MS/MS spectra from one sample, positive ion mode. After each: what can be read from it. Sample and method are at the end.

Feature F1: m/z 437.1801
81.070 0.07 = C6H9+
107.086 0.09 = C8H11+
109.065 0.08 = C7H9O+
119.085 0.09 = C9H11+
123.080 0.09 = C8H11O+
135.080 0.08 = C9H11O+
147.080 0.07 = C10H11O+
151.075 0.08 = C9H11O2+
157.101 0.08 = C12H13+
159.081 0.07 = C11H11O+
163.075 0.08 = C10H11O2+
173.096 0.08 = C12H13O+
225.128 0.08 = C16H17O+
241.122 0.07 = C16H17O2+
267.138 0.09 = C18H19O2+
285.149 0.07 = C18H21O3+
299.128 0.07 = C18H19O4+
313.144 0.08 = C19H21O4+
327.160 0.10 = C20H23O4+
341.139 0.09 = C20H21O5+
355.154 0.12 = C21H23O5+
359.149 0.11 = C20H23O6+
373.165 0.17 = C21H25O6+
375.181 0.07 = C21H27O6+
391.176 0.18 = C21H27O7+
401.156 0.11
419.170 0.21 = C22H27O8+
437.179 1.00 = precursor
Call: Likely formula C22H28O9 ([M+H]+, ion C22H29O9+). Eluted at 5.9 min.
Chance of each structure for C22H28O9 [M+H]+: holocanthone, CC(=O)OC1C(=O)OC2CC3C(C)=CC(=O)C(O)C3(C)C3C4(O)OCC23C1C(C)C4O 0.10 | none of these 0.90

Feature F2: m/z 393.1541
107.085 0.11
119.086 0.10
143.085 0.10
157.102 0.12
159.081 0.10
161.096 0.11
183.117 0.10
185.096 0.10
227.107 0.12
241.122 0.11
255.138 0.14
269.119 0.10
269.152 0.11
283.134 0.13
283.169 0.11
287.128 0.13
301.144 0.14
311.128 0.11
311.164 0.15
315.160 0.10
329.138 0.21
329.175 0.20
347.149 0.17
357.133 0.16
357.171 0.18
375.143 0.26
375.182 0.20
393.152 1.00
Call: No annotation. Eluted at 6.0 min.

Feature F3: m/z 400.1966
187.112 0.16 = C13H15O+
217.123 0.19 = C14H17O2+
231.138 0.23 = C15H19O2+
241.123 0.19 = C16H17O2+
245.116 0.16
255.139 0.19 = C17H19O2+
259.133 0.26 = C16H19O3+
273.149 0.29 = C17H21O3+
277.144 0.18 = C16H21O4+
283.133 0.16 = C18H19O3+
287.128 0.32 = C17H19O4+
291.123 0.17 = C16H19O5+
291.160 0.23 = C17H23O4+
301.144 0.49 = C18H21O4+
305.139 0.24 = C17H21O5+
315.123 0.18 = C18H19O5+
319.154 0.73 = C18H23O5+
329.138 0.33 = C19H21O5+
333.133 0.26 = C18H21O6+
337.127 0.16 = C17H21O7+
337.165 0.44 = C18H25O6+
347.149 0.72 = C19H23O6+
347.186 0.20
351.144 0.25 = C18H23O7+
359.147 0.28
365.122 0.19
365.159 1.00 = C19H25O7+
383.172 0.57
Call: Likely formula C19H26O8 ([M+NH4]+, ion C19H30NO8+). Eluted at 6.0 min.

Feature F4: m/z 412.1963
119.085 0.15 = C9H11+
133.101 0.14 = C10H13+
157.101 0.14 = C12H13+
229.123 0.17 = C15H17O2+
243.139 0.16 = C16H19O2+
267.139 0.15
271.133 0.23 = C17H19O3+
285.149 0.32 = C18H21O3+
287.165 0.14 = C18H23O3+
289.144 0.19 = C17H21O4+
299.128 0.24 = C18H19O4+
303.159 0.27 = C18H23O4+
313.143 0.33 = C19H21O4+
317.138 0.27 = C18H21O5+
331.154 0.65 = C19H23O5+
331.191 0.14
335.150 0.20 = C18H23O6+
341.138 0.20 = C20H21O5+
349.127 0.13 = C18H21O7+
349.165 0.51 = C19H25O6+
359.149 0.60 = C20H23O6+
359.187 0.21
363.144 0.16 = C19H23O7+
371.148 0.18
377.160 1.00 = C20H25O7+
377.198 0.17
395.171 0.59 = C20H27O8+
412.202 0.17
Call: Likely formula C20H26O8 ([M+NH4]+, ion C20H30NO8+). Eluted at 6.0 min.

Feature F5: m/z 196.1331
150.091 0.11 = C9H12NO+
150.127 0.03
178.123 1.00 = C11H16NO+
196.133 0.87 = precursor
Call: The ion is C11H18NO2+. Eluted at 6.0 min.

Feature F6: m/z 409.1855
95.049 0.20 = C6H7O+
119.086 0.25 = C9H11+
123.080 0.20 = C8H11O+
135.080 0.22 = C9H11O+
145.101 0.20
157.101 0.21 = C12H13+
159.117 0.20 = C12H15+
171.117 0.23 = C13H15+
173.096 0.21 = C12H13O+
187.112 0.19 = C13H15O+
211.112 0.22 = C15H15O+
239.144 0.22 = C17H19O+
257.118 0.22 = C16H17O3+
267.139 0.23 = C18H19O2+
271.133 0.19 = C17H19O3+
285.112 0.20
285.149 0.26 = C18H21O3+
299.165 0.26 = C19H23O3+
313.144 0.26 = C19H21O4+
327.160 0.34 = C20H23O4+
331.154 0.25 = C19H23O5+
345.170 0.44 = C20H25O5+
355.154 0.22 = C21H23O5+
363.183 0.20
373.164 0.48 = C21H25O6+
391.136 0.20
391.176 0.40 = C21H27O7+
409.185 1.00 = precursor
Call: Likely formula C21H28O8 ([M+H]+, ion C21H29O8+). Eluted at 6.1 min.

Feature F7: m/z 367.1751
107.086 0.37 = C8H11+
133.101 0.38 = C10H13+
145.101 0.32
159.117 0.35 = C12H15+
171.117 0.37 = C13H15+
173.096 0.36 = C12H13O+
187.112 0.44 = C13H15O+
197.133 0.33 = C15H17+
199.112 0.33 = C14H15O+
201.128 0.42 = C14H17O+
215.107 0.36 = C14H15O2+
229.123 0.58 = C15H17O2+
243.102 0.37
243.138 0.74 = C16H19O2+
257.118 0.37 = C16H17O3+
257.154 0.56 = C17H21O2+
271.133 0.44 = C17H19O3+
275.131 0.33
285.149 0.77 = C18H21O3+
289.108 0.36 = C16H17O5+
289.144 0.52 = C17H21O4+
303.123 0.38 = C17H19O5+
303.159 0.88 = C18H23O4+
321.170 0.45 = C18H25O5+
331.154 0.79 = C19H23O5+
349.127 0.41
349.165 0.88 = C19H25O6+
367.174 1.00 = precursor
Call: Likely formula C19H26O7 ([M+H]+, ion C19H27O7+). Eluted at 6.1 min.

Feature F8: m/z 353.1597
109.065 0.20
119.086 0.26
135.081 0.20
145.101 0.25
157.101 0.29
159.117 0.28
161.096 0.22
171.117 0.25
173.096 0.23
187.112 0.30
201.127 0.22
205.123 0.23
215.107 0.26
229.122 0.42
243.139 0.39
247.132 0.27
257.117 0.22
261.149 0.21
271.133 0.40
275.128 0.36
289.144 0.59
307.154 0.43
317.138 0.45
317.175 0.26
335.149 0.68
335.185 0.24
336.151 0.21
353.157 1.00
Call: No annotation. Eluted at 6.1 min.

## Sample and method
Source given for the study: environmental samples
MS platform: Q Exactive
Method: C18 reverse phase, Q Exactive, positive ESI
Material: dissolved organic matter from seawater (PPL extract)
Extract: solid phase extraction (PPL), methanol
Dataset: Lab ETNP 2017 and 2018
Tags: DOM, marine metabolomes
